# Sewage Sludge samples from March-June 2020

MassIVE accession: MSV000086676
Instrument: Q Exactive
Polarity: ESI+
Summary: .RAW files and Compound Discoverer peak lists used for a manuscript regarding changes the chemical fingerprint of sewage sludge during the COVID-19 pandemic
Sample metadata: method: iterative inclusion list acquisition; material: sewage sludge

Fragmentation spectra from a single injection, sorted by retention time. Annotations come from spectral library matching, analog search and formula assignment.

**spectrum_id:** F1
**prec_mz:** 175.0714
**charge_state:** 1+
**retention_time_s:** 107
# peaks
60.0565 = 553
70.0659 = 999 (C4H8N+)
72.0815 = 91 (C4H10N+)
84.0449 = 73 (C4H6NO+)
84.0814 = 64 (C5H10N+)
112.0870 = 86
115.0869 = 249
116.0707 = 573 (C5H10NO2+)
130.0975 = 209
157.0607 = 48 (C6H9N2O3+)
157.1085 = 50
158.0808 = 77
158.0924 = 216
175.0717 = 90 (precursor)
Annotation: The ion is C6H11N2O4+. Class: Carboxylic acids and derivatives.

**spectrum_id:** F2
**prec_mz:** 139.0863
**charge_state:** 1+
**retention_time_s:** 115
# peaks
55.0551 = 36
79.0548 = 33
83.0497 = 41 (C5H7O+)
93.0702 = 60
95.0496 = 40
97.0482 = 75
97.0653 = 68 (C6H9O+)
111.0439 = 31
111.0562 = 32
111.0805 = 37
116.9721 = 62
121.0286 = 34
121.0761 = 999 (C7H9N2+)
139.0865 = 438 (precursor)
Annotation: Ion C7H11N2O+, likely [M+H]+ of C7H10N2O; structure open.

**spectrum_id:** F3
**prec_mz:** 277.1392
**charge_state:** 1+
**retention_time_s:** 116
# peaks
84.0450 = 999 (C4H6NO+)
84.0814 = 58 (C5H10N+)
102.0552 = 281 (C4H8NO2+)
126.0552 = 48 (C6H8NO2+)
130.0497 = 621 (C5H8NO3+)
142.0695 = 43
148.0602 = 577 (C5H10NO4+)
158.0453 = 44 (C6H8NO4+)
168.0652 = 73 (C8H10NO3+)
174.0751 = 49
214.0706 = 82
241.0818 = 116
259.0925 = 151
260.0764 = 56
Annotation: The ion is C11H21N2O6+. Class: Carboxylic acids and derivatives.

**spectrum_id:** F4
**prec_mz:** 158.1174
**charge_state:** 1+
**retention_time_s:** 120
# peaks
58.9326 = 36
70.0659 = 999 (C4H8N+)
84.0814 = 147 (C5H10N+)
97.0081 = 310
106.9924 = 74
112.0762 = 113 (C6H10NO+)
114.0915 = 55 (C6H12NO+)
125.0026 = 611
158.1173 = 492 (precursor)
Annotation: Ion C8H16NO2+, likely [M+H]+ of C8H15NO2; structure open.

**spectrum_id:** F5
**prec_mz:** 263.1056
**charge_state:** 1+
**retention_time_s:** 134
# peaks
56.0504 = 246 (C3H6N+)
70.0659 = 159 (C4H8N+)
125.0709 = 239 (C6H9N2O+)
171.0762 = 370 (C7H11N2O3+)
181.0966 = 565
182.0804 = 103
187.0020 = 574
199.1074 = 999 (C9H15N2O3+)
205.0132 = 730
214.0777 = 49
227.0840 = 54
245.0953 = 188 (C10H17N2O3S+)
246.0791 = 50
263.1058 = 280 (precursor)
Annotation: Ion C10H19N2O4S+, likely [M+H]+ of C10H18N2O4S; structure open. Class: Carboxylic acids and derivatives.
Structure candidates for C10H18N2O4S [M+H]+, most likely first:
CS(=O)CCC(N)C(=O)N1CCCC1C(=O)O (in silico) (0.17)
none of these (0.83)

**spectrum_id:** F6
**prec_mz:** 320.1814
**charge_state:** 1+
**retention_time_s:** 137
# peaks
60.0453 = 155 (C2H6NO+)
72.0815 = 999 (C4H10N+)
74.0607 = 464 (C3H8NO+)
86.0970 = 711 (C5H12N+)
101.0714 = 192 (C4H9N2O+)
120.0658 = 126 (C4H10NO3+)
128.1073 = 216 (C7H14NO+)
137.0458 = 173 (C4H9O5+)
138.0491 = 129
159.1128 = 471 (C7H15N2O2+)
173.1283 = 867 (C8H17N2O2+)
187.1442 = 186 (C9H19N2O2+)
201.1232 = 415 (C9H17N2O3+)
215.1391 = 114 (C10H19N2O3+)
Annotation: Ion C13H26N3O6+, likely [M+H]+ of C13H25N3O6; structure open.
Structure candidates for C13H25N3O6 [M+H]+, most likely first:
Val-Thr-Thr, CC(C)C(N)C(=O)NC(C(=O)NC(C(=O)O)C(C)O)C(C)O (0.48)
none of these (0.52)

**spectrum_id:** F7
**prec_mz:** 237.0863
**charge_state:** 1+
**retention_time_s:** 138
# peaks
60.0453 = 81 (C2H6NO+)
70.0658 = 34
72.0816 = 77
74.0243 = 57 (C2H4NO2+)
84.0814 = 62 (C5H10N+)
86.0971 = 73
104.0534 = 41
129.1023 = 68
133.0319 = 44
143.0817 = 36
146.0599 = 999 (C9H8NO+)
150.0583 = 121
191.0834 = 30
237.0874 = 108 (precursor)
Annotation: The ion is C11H13N2O4+.
Structure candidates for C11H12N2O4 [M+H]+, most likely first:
3-(3-hydroxy-2-oxo-2,3-dihydro-1H-indol-3-yl)-alanine, NC(CC1(O)C(=O)Nc2ccccc21)C(=O)O (0.34)
O=C(O)C(Cc1c[nH]c2ccc(O)cc12)NO (0.06)
Formylkynurenine, NC(CC(=O)c1ccccc1NC=O)C(=O)O (0.04)
none of these (0.56)

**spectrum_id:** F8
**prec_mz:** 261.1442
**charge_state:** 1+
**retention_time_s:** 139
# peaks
69.0707 = 42 (C5H9+)
84.0450 = 22 (C4H6NO+)
84.0813 = 24 (C5H10N+)
85.0847 = 12
86.0970 = 999 (C5H12N+)
102.0552 = 18 (C4H8NO2+)
113.0348 = 67
130.0498 = 49 (C5H8NO3+)
147.0764 = 10 (C5H11N2O3+)
148.0603 = 180 (C5H10NO4+)
193.0014 = 12
261.1439 = 152 (precursor)
Annotation: Leu-Glu, C11H20N2O5, [M+H]+, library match (level 2). SMILES CC(C)CC(N)C(=O)NC(CCC(=O)O)C(=O)O Ambiguous: Isoleucylglutamate (CCC(C)C(N)C(=O)NC(CCC(=O)O)C(=O)O) fits too.
